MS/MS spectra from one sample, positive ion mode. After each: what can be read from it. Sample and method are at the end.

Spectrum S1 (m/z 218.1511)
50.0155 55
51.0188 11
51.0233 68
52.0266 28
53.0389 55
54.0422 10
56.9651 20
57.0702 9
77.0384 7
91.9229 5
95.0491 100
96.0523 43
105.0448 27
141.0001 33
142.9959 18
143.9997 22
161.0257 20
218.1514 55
Ion formula C12H21NNaO+; adduct and structure open. Another ion of the same compound would help confirm this. tR 9.6 min.

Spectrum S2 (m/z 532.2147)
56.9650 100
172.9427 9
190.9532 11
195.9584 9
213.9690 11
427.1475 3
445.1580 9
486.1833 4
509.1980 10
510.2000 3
Not annotated. tR 8.6 min.

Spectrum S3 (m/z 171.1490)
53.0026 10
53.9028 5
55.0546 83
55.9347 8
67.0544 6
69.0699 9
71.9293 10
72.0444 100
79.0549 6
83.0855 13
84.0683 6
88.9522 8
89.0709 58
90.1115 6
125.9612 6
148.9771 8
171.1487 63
Fragment formulas: 72.0444 C3H6NO+, 55.0546 C4H7+. C9H19N2O+; most likely C9H18N2O as [M+H]+. No structure assigned. tR 8.6 min.
Chance of each structure for C9H18N2O [M+H]+: 0.39 3-Cyclohexyl-1,1-dimethylurea, CN(C)C(=O)NC1CCCCC1; 0.61 something else

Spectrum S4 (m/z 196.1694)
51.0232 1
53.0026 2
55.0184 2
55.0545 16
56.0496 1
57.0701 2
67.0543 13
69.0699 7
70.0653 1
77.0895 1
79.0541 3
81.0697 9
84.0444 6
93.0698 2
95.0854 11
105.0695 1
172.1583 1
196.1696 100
Peaks explained: 67.0543 C5H7+, 55.0545 C4H7+. C12H22NO+; most likely C12H21NO as [M+H]+. No structure assigned. tR 8.6 min.
Chance of each structure for C12H21NO [M+H]+: 0.16 5-[(E)-oct-1-enyl]pyrrolidin-2-one, CCCCCCC=CC1CCC(=O)N1; 0.84 something else

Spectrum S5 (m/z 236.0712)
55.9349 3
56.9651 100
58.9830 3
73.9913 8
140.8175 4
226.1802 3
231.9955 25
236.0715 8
No annotation. tR 9.7 min.

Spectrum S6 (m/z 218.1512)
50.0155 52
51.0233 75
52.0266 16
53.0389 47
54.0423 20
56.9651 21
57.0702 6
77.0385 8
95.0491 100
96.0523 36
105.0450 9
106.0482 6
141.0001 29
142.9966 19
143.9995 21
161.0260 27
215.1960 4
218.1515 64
Ion formula C12H21NNaO+; adduct and structure open. Another ion of the same compound would help confirm this. tR 8.4 min.

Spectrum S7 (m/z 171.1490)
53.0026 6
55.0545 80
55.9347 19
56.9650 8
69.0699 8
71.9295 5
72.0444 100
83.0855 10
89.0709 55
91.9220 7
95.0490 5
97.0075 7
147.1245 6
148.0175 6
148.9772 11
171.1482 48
Fragment formulas: 89.0709 C3H9N2O+, 83.0855 C6H11+, 72.0444 C3H6NO+, 55.0545 C4H7+. C9H19N2O+; most likely C9H18N2O as [M+H]+. No structure assigned. tR 9.0 min.
Chance of each structure for C9H18N2O [M+H]+: 0.30 3-Cyclohexyl-1,1-dimethylurea, CN(C)C(=O)NC1CCCCC1; 0.03 N,N,4,4,6-pentamethyl-5,6-dihydro-1,3-oxazin-2-amine, CC1CC(C)(C)N=C(N(C)C)O1; 0.67 something else

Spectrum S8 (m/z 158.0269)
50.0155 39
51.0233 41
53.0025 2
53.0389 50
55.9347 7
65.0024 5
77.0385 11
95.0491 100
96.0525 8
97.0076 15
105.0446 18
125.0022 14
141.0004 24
Marker ions: 77.0385 phenyl. Tentative: Benzenesulfonamide (C6H7NO2S, [M+H]+), N=S(=O)(O)c1ccccc1, or a close isomer. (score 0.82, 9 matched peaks). tR 8.8 min.

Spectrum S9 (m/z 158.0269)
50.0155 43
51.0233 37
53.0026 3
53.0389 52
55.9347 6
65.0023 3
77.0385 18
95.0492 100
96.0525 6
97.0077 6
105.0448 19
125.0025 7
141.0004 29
Marker ions: 77.0385 phenyl. C6H7NO2S, [M+H]+: Benzenesulfonamide or an isomer (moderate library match). N=S(=O)(O)c1ccccc1. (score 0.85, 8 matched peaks). tR 9.6 min.

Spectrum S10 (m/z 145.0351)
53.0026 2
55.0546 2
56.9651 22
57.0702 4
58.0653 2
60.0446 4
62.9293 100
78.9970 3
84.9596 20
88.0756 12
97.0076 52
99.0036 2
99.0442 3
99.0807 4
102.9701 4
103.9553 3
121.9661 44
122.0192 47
Unknown. tR 9.1 min.

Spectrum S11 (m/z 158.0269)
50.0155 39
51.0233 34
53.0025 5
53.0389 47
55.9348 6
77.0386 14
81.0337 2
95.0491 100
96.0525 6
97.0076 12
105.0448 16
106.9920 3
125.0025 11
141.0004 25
Peaks explained: 95.0491 C6H7O+, 53.0389 C4H5+. C6H7NO2S, [M+H]+: Benzenesulfonamide or an isomer (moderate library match). N=S(=O)(O)c1ccccc1. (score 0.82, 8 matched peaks). tR 9.2 min.

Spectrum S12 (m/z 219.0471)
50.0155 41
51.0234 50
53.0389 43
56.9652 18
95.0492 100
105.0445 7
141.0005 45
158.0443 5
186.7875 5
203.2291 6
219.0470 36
Fragments: 95.0492 C6H7O+, 51.0234 C4H3+. C12H10O2S, seen as [M+H]+; assigned to Diphenylsulfone, O=S(=O)(c1ccccc1)c1ccccc1. Likely class: Benzene and substituted derivatives. tR 9.0 min.
Chance of each structure for C12H10O2S [M+H]+: 0.92 Diphenylsulfone, O=S(=O)(c1ccccc1)c1ccccc1; 0.08 something else

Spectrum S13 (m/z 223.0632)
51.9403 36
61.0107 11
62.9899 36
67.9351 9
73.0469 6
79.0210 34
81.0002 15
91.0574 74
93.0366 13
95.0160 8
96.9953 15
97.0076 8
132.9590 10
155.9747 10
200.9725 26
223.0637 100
Unknown. tR 9.7 min.

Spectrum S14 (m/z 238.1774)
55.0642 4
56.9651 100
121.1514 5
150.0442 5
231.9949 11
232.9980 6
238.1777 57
No confident match or formula. tR 8.4 min.

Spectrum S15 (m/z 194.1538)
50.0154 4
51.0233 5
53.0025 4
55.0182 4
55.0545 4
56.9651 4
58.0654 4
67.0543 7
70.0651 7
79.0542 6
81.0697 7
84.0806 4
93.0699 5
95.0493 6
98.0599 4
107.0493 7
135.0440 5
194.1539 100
Fragment formulas: 107.0493 C7H7O+, 81.0697 C6H9+, 70.0651 C4H8N+, 67.0543 C5H7+. Best ion formula, uncertain: C12H20NO+. tR 8.5 min.

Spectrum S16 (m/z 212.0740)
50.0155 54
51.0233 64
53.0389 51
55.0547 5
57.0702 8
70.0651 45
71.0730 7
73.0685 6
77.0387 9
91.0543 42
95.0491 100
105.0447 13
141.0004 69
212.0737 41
Best ion formula, uncertain: C10H14NO2S+. tR 9.3 min.
Chance of each structure for C10H13NO2S [M+H]+: 0.44 1-(benzenesulfonyl)pyrrolidine, O=S(=O)(c1ccccc1)N1CCCC1; 0.56 something else

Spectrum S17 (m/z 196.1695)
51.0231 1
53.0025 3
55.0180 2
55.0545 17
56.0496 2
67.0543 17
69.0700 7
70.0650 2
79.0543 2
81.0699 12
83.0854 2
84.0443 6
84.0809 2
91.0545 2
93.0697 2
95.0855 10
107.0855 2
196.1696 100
Main product ions: 95.0855 C7H11+, 81.0699 C6H9+, 67.0543 C5H7+, 55.0545 C4H7+. C12H22NO+; most likely C12H21NO as [M+H]+. No structure assigned. tR 9.4 min.
Chance of each structure for C12H21NO [M+H]+: 0.16 5-[(E)-oct-1-enyl]pyrrolidin-2-one, CCCCCCC=CC1CCC(=O)N1; 0.84 something else

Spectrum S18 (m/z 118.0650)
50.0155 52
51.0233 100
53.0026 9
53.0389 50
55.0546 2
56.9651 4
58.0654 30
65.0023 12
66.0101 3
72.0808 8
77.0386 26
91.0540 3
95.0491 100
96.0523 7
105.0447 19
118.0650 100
Peaks explained: 53.0389 C4H5+, 51.0233 C4H3+. Ion formula C8H8N+; adduct and structure open. tR 8.9 min.

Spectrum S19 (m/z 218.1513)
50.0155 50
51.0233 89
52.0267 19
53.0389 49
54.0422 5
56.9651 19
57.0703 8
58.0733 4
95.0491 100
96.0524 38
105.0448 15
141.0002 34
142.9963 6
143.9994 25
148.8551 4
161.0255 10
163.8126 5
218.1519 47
Ion formula C12H21NNaO+; adduct and structure open. Another ion of the same compound would help confirm this. tR 8.8 min.

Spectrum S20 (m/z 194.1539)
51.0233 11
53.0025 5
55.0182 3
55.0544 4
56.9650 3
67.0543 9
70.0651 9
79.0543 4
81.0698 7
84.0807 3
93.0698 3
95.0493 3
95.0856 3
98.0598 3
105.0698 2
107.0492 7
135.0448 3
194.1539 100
Assigned ions: 107.0492 C7H7O+, 81.0698 C6H9+, 70.0651 C4H8N+, 67.0543 C5H7+, 53.0025 C3HO+, 51.0233 C4H3+. Best ion formula, uncertain: C12H20NO+. tR 10.0 min.

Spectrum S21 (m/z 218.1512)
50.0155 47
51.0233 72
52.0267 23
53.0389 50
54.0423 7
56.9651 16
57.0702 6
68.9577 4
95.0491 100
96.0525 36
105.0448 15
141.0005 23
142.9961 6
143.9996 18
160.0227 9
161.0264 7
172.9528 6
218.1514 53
Ion formula C12H21NNaO+; adduct and structure open. Another ion of the same compound would help confirm this. tR 9.2 min.

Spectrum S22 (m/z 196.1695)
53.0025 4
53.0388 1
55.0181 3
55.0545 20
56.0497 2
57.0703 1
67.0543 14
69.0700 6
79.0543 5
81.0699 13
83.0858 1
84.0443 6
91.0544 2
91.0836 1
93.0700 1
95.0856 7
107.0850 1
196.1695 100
Assigned ions: 81.0699 C6H9+, 67.0543 C5H7+, 55.0545 C4H7+. C12H22NO+; most likely C12H21NO as [M+H]+. No structure assigned. tR 9.0 min.
Chance of each structure for C12H21NO [M+H]+: 0.16 5-[(E)-oct-1-enyl]pyrrolidin-2-one, CCCCCCC=CC1CCC(=O)N1; 0.84 something else

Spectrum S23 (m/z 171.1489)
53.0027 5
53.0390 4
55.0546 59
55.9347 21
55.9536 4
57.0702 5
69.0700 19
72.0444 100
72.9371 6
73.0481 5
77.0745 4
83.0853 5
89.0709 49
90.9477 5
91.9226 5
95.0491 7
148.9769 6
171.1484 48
Main product ions: 72.0444 C3H6NO+, 55.0546 C4H7+. C9H19N2O+; most likely C9H18N2O as [M+H]+. No structure assigned. tR 9.7 min.
Chance of each structure for C9H18N2O [M+H]+: 0.30 3-Cyclohexyl-1,1-dimethylurea, CN(C)C(=O)NC1CCCCC1; 0.03 N,N,4,4,6-pentamethyl-5,6-dihydro-1,3-oxazin-2-amine, CC1CC(C)(C)N=C(N(C)C)O1; 0.67 something else

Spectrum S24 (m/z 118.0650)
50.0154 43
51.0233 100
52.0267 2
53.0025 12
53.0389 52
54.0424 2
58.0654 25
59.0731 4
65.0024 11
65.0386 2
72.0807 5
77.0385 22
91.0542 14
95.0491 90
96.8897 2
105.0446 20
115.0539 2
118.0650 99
Peaks explained: 77.0385 C6H5+, 53.0389 C4H5+, 51.0233 C4H3+. Ion formula C8H8N+; adduct and structure open. tR 9.7 min.

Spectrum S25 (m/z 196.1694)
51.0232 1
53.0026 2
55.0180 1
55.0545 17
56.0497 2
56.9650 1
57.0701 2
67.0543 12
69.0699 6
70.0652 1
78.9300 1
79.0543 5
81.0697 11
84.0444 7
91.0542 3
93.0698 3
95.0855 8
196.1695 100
C12H22NO+; most likely C12H21NO as [M+H]+. No structure assigned. tR 9.7 min.
Chance of each structure for C12H21NO [M+H]+: 0.16 5-[(E)-oct-1-enyl]pyrrolidin-2-one, CCCCCCC=CC1CCC(=O)N1; 0.84 something else

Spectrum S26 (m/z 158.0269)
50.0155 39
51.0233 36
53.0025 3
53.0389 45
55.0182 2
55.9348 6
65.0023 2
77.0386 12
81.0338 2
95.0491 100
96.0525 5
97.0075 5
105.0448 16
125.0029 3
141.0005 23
Peaks explained: 95.0491 C6H7O+, 53.0389 C4H5+, 51.0233 C4H3+. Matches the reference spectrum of Benzenesulfonamide. Formula C6H7NO2S, ion [M+H]+, structure N=S(=O)(O)c1ccccc1. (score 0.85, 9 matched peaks). tR 10.0 min.

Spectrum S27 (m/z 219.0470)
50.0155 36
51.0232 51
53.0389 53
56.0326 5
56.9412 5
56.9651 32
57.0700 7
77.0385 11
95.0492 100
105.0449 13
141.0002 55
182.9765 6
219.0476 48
Assigned ions: 141.0002 C6H5O2S+, 95.0492 C6H7O+. C12H10O2S, seen as [M+H]+; assigned to Diphenylsulfone, O=S(=O)(c1ccccc1)c1ccccc1. Likely class: Benzene and substituted derivatives. tR 8.6 min.
Chance of each structure for C12H10O2S [M+H]+: 0.93 Diphenylsulfone, O=S(=O)(c1ccccc1)c1ccccc1; 0.07 something else

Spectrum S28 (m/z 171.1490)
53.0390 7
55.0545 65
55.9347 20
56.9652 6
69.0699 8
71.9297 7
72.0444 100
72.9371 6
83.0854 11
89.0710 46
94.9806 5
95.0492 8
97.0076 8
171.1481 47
Main product ions: 72.0444 C3H6NO+, 55.0545 C4H7+. C9H19N2O+; most likely C9H18N2O as [M+H]+. No structure assigned. tR 9.3 min.
Chance of each structure for C9H18N2O [M+H]+: 0.30 3-Cyclohexyl-1,1-dimethylurea, CN(C)C(=O)NC1CCCCC1; 0.03 N,N,4,4,6-pentamethyl-5,6-dihydro-1,3-oxazin-2-amine, CC1CC(C)(C)N=C(N(C)C)O1; 0.67 something else

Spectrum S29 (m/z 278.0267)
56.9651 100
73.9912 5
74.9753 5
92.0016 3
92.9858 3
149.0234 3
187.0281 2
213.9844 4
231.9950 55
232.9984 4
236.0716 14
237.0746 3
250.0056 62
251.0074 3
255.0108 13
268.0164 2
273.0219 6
Not annotated. tR 8.5 min.

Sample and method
Sample origin: Homo sapiens
Instrument: Q Exactive
Material: plasma
Clinical group: first episode psychosis
Data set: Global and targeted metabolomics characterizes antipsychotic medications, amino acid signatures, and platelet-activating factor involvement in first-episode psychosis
